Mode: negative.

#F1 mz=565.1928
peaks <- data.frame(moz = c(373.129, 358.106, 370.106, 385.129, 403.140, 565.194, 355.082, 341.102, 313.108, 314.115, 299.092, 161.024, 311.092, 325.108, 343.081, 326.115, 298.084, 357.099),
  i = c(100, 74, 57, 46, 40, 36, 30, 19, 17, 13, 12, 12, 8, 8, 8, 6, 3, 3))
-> Likely formula C27H34O13 ([M-H]-, ion C27H33O13-). Collision energy 27.5.
Fragment ions: 161.024: C9H5O3-; 299.092: C17H15O5-; 311.092: C18H15O5-; 313.108: C18H17O5-; 325.108: C19H17O5-; 355.082: C19H15O7-; 358.106: C19H18O7-•; 370.106: C20H18O7-•; 373.129: C20H21O7-; 403.140: C21H23O8-; 565.194: C27H33O13- precursor

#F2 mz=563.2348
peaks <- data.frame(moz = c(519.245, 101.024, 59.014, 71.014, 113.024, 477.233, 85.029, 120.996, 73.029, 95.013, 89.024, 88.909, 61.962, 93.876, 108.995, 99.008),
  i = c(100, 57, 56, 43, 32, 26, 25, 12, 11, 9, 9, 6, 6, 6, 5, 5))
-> Likely formula C25H40O14 ([M-H]-, ion C25H39O14-). Collision energy 27.5.
Fragment ions: 59.014: C2H3O2-; 71.014: C3H3O2-; 73.029: C3H5O2-; 85.029: C4H5O2-; 89.024: C3H5O3-; 99.008: C4H3O3-; 101.024: C4H5O3-; 113.024: C5H5O3-; 519.245: C24H39O12- (loss of CO2)

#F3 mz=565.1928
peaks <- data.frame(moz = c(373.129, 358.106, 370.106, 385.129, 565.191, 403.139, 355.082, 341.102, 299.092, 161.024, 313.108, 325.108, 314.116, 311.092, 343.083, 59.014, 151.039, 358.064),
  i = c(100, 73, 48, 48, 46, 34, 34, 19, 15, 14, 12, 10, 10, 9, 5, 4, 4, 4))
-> Likely formula C27H34O13 ([M-H]-, ion C27H33O13-). Collision energy 27.5.
Fragment ions: 59.014: C2H3O2-; 151.039: C8H7O3-; 161.024: C9H5O3-; 311.092: C18H15O5-; 313.108: C18H17O5-; 314.116: C18H18O5-•; 325.108: C19H17O5-; 343.083: C18H15O7-; 355.082: C19H15O7-; 358.106: C19H18O7-•; 370.106: C20H18O7-•; 373.129: C20H21O7-; 385.129: C21H21O7-; 565.191: C27H33O13- precursor

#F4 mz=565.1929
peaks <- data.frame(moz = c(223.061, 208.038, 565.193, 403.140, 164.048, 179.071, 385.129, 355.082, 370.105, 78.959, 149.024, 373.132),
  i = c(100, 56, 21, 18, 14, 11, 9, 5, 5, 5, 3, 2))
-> Likely formula C27H34O13 ([M-H]-, ion C27H33O13-). Collision energy 27.5.
Fragment ions: 164.048: C9H8O3-•; 179.071: C10H11O3-; 208.038: C10H8O5-•; 223.061: C11H11O5-; 355.082: C19H15O7-; 403.140: C21H23O8-; 565.193: C27H33O13- precursor

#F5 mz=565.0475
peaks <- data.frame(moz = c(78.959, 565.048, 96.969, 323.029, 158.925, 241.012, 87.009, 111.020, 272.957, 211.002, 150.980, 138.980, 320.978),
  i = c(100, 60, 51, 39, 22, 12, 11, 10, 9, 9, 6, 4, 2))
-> Putatively Uridine diphosphate glucose (C15H24N2O17P2, [M-H]-): OC1C(O)C(CO)OC(OP(=O)(O)OP(=O)(O)OCC2OC(n3ccc(=O)[nH]c3=O)C(O)C2O)C1O No standard was run, so an isomer is possible. Collision energy 27.5.
Fragment ions: 78.959: O3P-; 96.969: H2O4P-; 111.020: C4H3N2O2-; 138.980: C2H4O5P-; 150.980: C3H4O5P-; 211.002: C5H8O7P-; 241.012: C6H10O8P-; 272.957: C5H7O9P2-; 323.029: C9H12N2O9P-; 565.048: C15H23N2O17P2- precursor

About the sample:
Species named by the depositors: Selaginella moellendorffii
Instrument: Q Exactive
Title: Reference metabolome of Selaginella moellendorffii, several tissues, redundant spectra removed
